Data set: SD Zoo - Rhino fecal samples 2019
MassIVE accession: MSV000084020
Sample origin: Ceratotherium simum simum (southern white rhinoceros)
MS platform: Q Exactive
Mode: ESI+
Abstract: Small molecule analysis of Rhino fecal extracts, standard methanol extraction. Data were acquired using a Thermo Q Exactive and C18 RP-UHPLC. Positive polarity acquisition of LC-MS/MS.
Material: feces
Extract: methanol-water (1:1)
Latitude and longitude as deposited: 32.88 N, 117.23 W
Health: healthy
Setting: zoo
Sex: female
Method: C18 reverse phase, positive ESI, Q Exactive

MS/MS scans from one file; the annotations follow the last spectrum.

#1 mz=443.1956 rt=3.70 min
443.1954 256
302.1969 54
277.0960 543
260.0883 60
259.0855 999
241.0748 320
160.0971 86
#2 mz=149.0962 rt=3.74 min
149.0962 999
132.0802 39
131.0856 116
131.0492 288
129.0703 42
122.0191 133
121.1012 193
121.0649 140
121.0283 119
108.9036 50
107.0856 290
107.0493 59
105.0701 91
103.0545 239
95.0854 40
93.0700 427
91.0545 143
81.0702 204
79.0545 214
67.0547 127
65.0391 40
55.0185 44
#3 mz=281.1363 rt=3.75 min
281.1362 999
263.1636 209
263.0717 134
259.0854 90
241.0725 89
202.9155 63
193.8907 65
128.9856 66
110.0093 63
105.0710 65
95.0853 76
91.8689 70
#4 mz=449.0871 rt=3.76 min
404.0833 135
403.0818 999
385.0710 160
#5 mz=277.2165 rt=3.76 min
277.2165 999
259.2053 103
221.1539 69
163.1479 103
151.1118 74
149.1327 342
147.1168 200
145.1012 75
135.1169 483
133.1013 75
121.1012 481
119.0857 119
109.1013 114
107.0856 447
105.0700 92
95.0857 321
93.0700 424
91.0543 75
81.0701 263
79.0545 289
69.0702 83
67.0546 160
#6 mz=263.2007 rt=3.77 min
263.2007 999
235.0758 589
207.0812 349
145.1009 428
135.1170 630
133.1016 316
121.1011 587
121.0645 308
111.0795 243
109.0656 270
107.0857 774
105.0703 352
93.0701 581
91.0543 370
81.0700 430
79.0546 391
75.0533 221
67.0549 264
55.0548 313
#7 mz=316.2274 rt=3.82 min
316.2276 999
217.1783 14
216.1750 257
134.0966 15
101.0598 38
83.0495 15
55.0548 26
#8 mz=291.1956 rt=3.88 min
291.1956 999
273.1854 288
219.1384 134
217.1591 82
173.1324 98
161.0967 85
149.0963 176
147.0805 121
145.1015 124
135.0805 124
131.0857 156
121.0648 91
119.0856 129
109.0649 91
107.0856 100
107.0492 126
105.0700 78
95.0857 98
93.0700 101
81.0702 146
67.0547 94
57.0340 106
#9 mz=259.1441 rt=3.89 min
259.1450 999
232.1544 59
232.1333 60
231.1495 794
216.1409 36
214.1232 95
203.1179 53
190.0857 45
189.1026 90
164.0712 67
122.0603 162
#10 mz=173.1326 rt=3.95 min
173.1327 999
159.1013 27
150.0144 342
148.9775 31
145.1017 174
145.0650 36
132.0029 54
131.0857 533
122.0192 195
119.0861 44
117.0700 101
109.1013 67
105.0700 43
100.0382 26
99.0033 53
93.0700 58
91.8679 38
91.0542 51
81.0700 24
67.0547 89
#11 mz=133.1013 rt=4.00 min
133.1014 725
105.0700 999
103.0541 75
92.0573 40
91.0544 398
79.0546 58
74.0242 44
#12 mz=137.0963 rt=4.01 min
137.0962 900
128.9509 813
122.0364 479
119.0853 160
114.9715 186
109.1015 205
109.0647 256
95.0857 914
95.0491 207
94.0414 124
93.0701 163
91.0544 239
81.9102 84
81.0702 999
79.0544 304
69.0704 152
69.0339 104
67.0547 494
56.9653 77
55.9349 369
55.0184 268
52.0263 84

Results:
1 (443.1956): No annotation.
2 (149.0962): Composition C10H13O+; not identified further. Estimated probability 1.00.
Fragment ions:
m/z 149.0962 precursor
m/z 131.0856 C10H11+ loss of H2O
m/z 121.1012 C9H13+ loss of CO
m/z 121.0649 C8H9O+ loss of C2H4
m/z 107.0856 C8H11+ loss of C2H2O
m/z 107.0493 C7H7O+ loss of C3H6
m/z 105.0701 C8H9+ loss of C2H4O
m/z 103.0545 C8H7+ loss of C2H6O
m/z 95.0854 C7H11+ loss of C3H2O
m/z 93.0700 C7H9+ loss of C3H4O
m/z 91.0545 C7H7+ loss of C3H6O
m/z 81.0702 C6H9+ loss of C4H4O
m/z 79.0545 C6H7+ loss of C4H6O
m/z 67.0547 C5H7+ loss of C5H6O
m/z 65.0391 C5H5+ loss of C5H8O
m/z 55.0185 C3H3O+ loss of C7H10
3 (281.1363): Not annotated.
4 (449.0871): Ion C24H17O9+, likely [M+H]+ of C24H16O9; structure open. Estimated probability 0.97.
Fragment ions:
m/z 403.0818 C23H15O7+ loss of CH2O2
m/z 385.0710 C23H13O6+ loss of CH2O2 + H2O
Structure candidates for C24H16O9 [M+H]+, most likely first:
CC(C(=O)O)c1c(O)cc2c(c1C(=O)O)C1(OC(=O)c3ccccc31)c1ccc(O)cc1O2 4%
11-O-Demethyl-6-deoxypradinone I, Cc1cc2c(c(O)c1C(=O)O)-c1c(cc3c(c1O)C(=O)c1cc(O)cc(O)c1C3=O)CC2O 4%
CC(C(=O)O)c1ccc2c(c1C(=O)O)C(=O)OC21c2ccc(O)cc2Oc2cc(O)ccc21 4%
something else 88%
5 (277.2165): Composition C18H29O2+; not identified further.
Fragment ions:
m/z 277.2165 precursor
m/z 259.2053 C18H27O+ loss of H2O
m/z 221.1539 C14H21O2+ loss of C4H8
m/z 163.1479 C12H19+
m/z 151.1118 C10H15O+
m/z 149.1327 C11H17+
m/z 147.1168 C11H15+
m/z 145.1012 C11H13+
m/z 135.1169 C10H15+
m/z 133.1013 C10H13+
m/z 121.1012 C9H13+
m/z 119.0857 C9H11+
m/z 109.1013 C8H13+
m/z 107.0856 C8H11+
m/z 105.0700 C8H9+
m/z 95.0857 C7H11+
m/z 93.0700 C7H9+
m/z 91.0543 C7H7+
m/z 81.0701 C6H9+
m/z 79.0545 C6H7+
m/z 69.0702 C5H9+
m/z 67.0546 C5H7+
6 (263.2007): Composition C17H27O2+; not identified further.
Fragment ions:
m/z 263.2007 precursor
m/z 145.1009 C11H13+
m/z 135.1170 C10H15+
m/z 133.1016 C10H13+
m/z 121.1011 C9H13+
m/z 121.0645 C8H9O+
m/z 109.0656 C7H9O+
m/z 107.0857 C8H11+
m/z 105.0703 C8H9+
m/z 93.0701 C7H9+
m/z 91.0543 C7H7+
m/z 81.0700 C6H9+
m/z 79.0546 C6H7+
m/z 67.0549 C5H7+
m/z 55.0548 C4H7+
7 (316.2274): Composition C20H30NO2+; not identified further.
Fragment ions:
m/z 316.2276 precursor
m/z 216.1750 C15H22N+
m/z 134.0966 C9H12N+
m/z 101.0598 C5H9O2+
m/z 83.0495 C5H7O+
m/z 55.0548 C4H7+
8 (291.1956): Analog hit: FA 18:2;O3 | [M+H-2H2O]+ | delta -2.0157 | -H2. (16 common, 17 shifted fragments) Ion formula C18H27O3+. Treat the relationship as a lead only.
Fragment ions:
m/z 291.1956 precursor
m/z 273.1854 C18H25O2+ loss of H2O
m/z 173.1324 C13H17+
m/z 161.0967 C11H13O+
m/z 149.0963 C10H13O+
m/z 147.0805 C10H11O+
m/z 145.1015 C11H13+
m/z 135.0805 C9H11O+
m/z 131.0857 C10H11+
m/z 121.0648 C8H9O+
m/z 119.0856 C9H11+
m/z 109.0649 C7H9O+
m/z 107.0856 C8H11+
m/z 107.0492 C7H7O+
m/z 105.0700 C8H9+
m/z 95.0857 C7H11+
m/z 93.0700 C7H9+
m/z 81.0702 C6H9+
m/z 67.0547 C5H7+
9 (259.1441): Composition C15H19N2O2+; not identified further. Estimated probability 1.00.
Fragment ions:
m/z 259.1450 precursor
m/z 232.1333 C14H18NO2+ loss of HCN
m/z 231.1495 C14H19N2O+ loss of CO
m/z 214.1232 C14H16NO+ loss of CH3NO
m/z 203.1179 C12H15N2O+ loss of C3H4O
m/z 190.0857 C11H12NO2+ loss of C4H7N
m/z 189.1026 C11H13N2O+ loss of C4H6O
m/z 164.0712 C9H10NO2+ loss of C6H9N
m/z 122.0603 C7H8NO+
10 (173.1326): Composition C13H17+; not identified further. Estimated probability 0.95.
Fragment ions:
m/z 173.1327 precursor
m/z 145.1017 C11H13+ loss of C2H4
m/z 131.0857 C10H11+ loss of C3H6
m/z 119.0861 C9H11+ loss of C4H6
m/z 117.0700 C9H9+ loss of C4H8
m/z 109.1013 C8H13+ loss of C5H4
m/z 105.0700 C8H9+ loss of C5H8
m/z 93.0700 C7H9+ loss of C6H8
m/z 91.0542 C7H7+ loss of C6H10
m/z 81.0700 C6H9+ loss of C7H8
m/z 67.0547 C5H7+
Structure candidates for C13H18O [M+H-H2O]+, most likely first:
1,4,4-trimethyl-2,3-dihydronaphthalen-1-ol, CC1(C)CCC(C)(O)c2ccccc21 6%
2-(5,6,7,8-tetrahydronaphthalen-2-yl)propan-2-ol, CC(C)(O)c1ccc2c(c1)CCCC2 4%
2-(5,6,7,8-tetrahydronaphthalen-1-yl)propan-2-ol, CC(C)(O)c1cccc2c1CCCC2 3%
something else 87%
11 (133.1013): Composition C10H13+; not identified further. Estimated probability 1.00.
Fragment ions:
m/z 133.1014 precursor
m/z 105.0700 C8H9+ loss of C2H4
m/z 103.0541 C8H7+ loss of C2H6
m/z 91.0544 C7H7+ loss of C3H6
m/z 79.0546 C6H7+ loss of C4H6
12 (137.0963): Composition C9H13O+; not identified further. Estimated probability 1.00.
Fragment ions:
m/z 137.0962 precursor
m/z 119.0853 C9H11+ loss of H2O
m/z 109.1015 C8H13+ loss of CO
m/z 109.0647 C7H9O+ loss of C2H4
m/z 95.0857 C7H11+ loss of C2H2O
m/z 95.0491 C6H7O+ loss of C3H6
m/z 94.0414 C6H6O+•
m/z 93.0701 C7H9+ loss of C2H4O
m/z 91.0544 C7H7+ loss of C2H6O
m/z 81.0702 C6H9+ loss of C3H4O
m/z 79.0544 C6H7+ loss of C3H6O
m/z 69.0704 C5H9+ loss of C4H4O
m/z 69.0339 C4H5O+ loss of C5H8
m/z 67.0547 C5H7+ loss of C4H6O
m/z 55.0184 C3H3O+ loss of C6H10
